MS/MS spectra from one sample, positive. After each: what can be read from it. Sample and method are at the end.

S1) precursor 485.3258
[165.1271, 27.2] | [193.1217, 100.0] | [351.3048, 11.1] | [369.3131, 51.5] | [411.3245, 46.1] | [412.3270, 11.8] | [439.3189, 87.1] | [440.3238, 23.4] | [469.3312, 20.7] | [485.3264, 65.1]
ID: Ion formula C30H45O5+; adduct and structure open. Retention time: 6.9 min.

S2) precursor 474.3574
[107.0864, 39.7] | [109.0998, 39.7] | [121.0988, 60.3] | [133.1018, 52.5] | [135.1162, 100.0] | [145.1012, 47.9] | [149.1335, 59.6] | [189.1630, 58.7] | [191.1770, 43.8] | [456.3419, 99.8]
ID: Ion formula C29H48NO4+; adduct and structure open. Retention time: 6.6 min.

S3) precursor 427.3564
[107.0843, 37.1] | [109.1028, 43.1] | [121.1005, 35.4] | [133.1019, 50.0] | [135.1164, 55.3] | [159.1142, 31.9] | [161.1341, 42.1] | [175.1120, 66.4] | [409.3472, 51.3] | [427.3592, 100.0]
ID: Ion formula C29H47O2+; adduct and structure open. Retention time: 6.6 min.

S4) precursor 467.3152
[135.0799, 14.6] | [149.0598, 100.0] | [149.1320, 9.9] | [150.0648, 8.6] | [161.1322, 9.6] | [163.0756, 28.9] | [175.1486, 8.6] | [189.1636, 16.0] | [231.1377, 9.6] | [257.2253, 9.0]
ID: Ion formula C30H43O4+; adduct and structure open. Retention time: 6.5 min.

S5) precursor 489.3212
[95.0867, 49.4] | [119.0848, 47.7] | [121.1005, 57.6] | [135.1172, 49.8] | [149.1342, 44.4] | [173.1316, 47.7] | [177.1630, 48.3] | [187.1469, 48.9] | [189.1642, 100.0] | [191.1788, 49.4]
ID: Ion formula C29H45O6+; adduct and structure open. Retention time: 6.2 min.

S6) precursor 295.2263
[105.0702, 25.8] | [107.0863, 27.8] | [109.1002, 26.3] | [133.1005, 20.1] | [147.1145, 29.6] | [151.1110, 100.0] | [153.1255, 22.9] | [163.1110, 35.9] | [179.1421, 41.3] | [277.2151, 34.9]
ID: Ion formula C18H31O3+; adduct and structure open. Retention time: 6.2 min.

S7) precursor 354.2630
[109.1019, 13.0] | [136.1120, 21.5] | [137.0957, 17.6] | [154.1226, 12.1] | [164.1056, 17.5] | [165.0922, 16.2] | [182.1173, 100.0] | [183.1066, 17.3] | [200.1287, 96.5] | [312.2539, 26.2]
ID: Ion formula C20H36NO4+; adduct and structure open. Retention time: 6.1 min.

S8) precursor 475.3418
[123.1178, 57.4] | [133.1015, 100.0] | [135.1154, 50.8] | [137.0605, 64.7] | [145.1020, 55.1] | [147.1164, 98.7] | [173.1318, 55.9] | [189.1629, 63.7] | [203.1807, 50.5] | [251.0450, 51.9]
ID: Ion formula C29H47O5+; adduct and structure open. Retention time: 7.1 min.

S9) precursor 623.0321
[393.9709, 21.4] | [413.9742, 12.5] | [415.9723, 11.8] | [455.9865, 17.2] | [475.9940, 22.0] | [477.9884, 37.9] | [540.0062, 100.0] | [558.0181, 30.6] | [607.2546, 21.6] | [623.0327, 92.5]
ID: No annotation. Retention time: 6.9 min.

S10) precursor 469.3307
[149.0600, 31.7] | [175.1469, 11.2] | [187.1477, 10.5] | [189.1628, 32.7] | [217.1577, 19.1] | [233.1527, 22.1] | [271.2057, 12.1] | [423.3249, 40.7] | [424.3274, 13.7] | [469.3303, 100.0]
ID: Ion formula C30H45O4+; adduct and structure open. Class: Prenol lipids. Retention time: 6.5 min.

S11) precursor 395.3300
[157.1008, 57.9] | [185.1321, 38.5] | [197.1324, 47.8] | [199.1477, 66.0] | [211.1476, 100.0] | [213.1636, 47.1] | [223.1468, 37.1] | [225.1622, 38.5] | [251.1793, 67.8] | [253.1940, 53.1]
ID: Ion formula C28H43O+; adduct and structure open. Class: Steroids and steroid derivatives. Retention time: 7.2 min.
Structure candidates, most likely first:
  Cerevisterol, CC(C)C(C)C=CC(C)C1CCC2C3=CC(O)C4(O)CC(O)CCC4(C)C3CCC21C as [M+H-2H2O]+: 0.16
  ergosta-5,7,22,24(28)-tetraen-3beta-ol, C=C(C=CC(C)C1CCC2C3=CC=C4CC(O)CCC4(C)C3CCC21C)C(C)C as [M+H]+: 0.14
  2beta,3beta,12alpha-trihydroxyergosta-7,22-diene, CC(C)C(C)C=CC(C)C1CCC2C3=CCC4CC(O)C(O)CC4(C)C3CC(O)C21C as [M+H-2H2O]+: 0.06
  none of these: 0.64

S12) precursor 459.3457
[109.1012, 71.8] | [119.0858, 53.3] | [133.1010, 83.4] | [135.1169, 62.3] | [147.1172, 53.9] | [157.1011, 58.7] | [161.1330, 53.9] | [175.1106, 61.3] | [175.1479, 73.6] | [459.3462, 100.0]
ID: Ion formula C29H47O4+; adduct and structure open. Retention time: 6.1 min.

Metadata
Organism or sample type: Atta texana
Instrument: maXis
Study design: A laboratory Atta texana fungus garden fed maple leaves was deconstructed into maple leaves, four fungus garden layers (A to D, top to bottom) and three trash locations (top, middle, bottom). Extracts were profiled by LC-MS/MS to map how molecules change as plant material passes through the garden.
Run details: method: C18 reversed phase LC, maXis Q-TOF, ESI positive; setting: fungus garden layer C; extract: dichloromethane-methanol (2:1); material: fungus garden
Title: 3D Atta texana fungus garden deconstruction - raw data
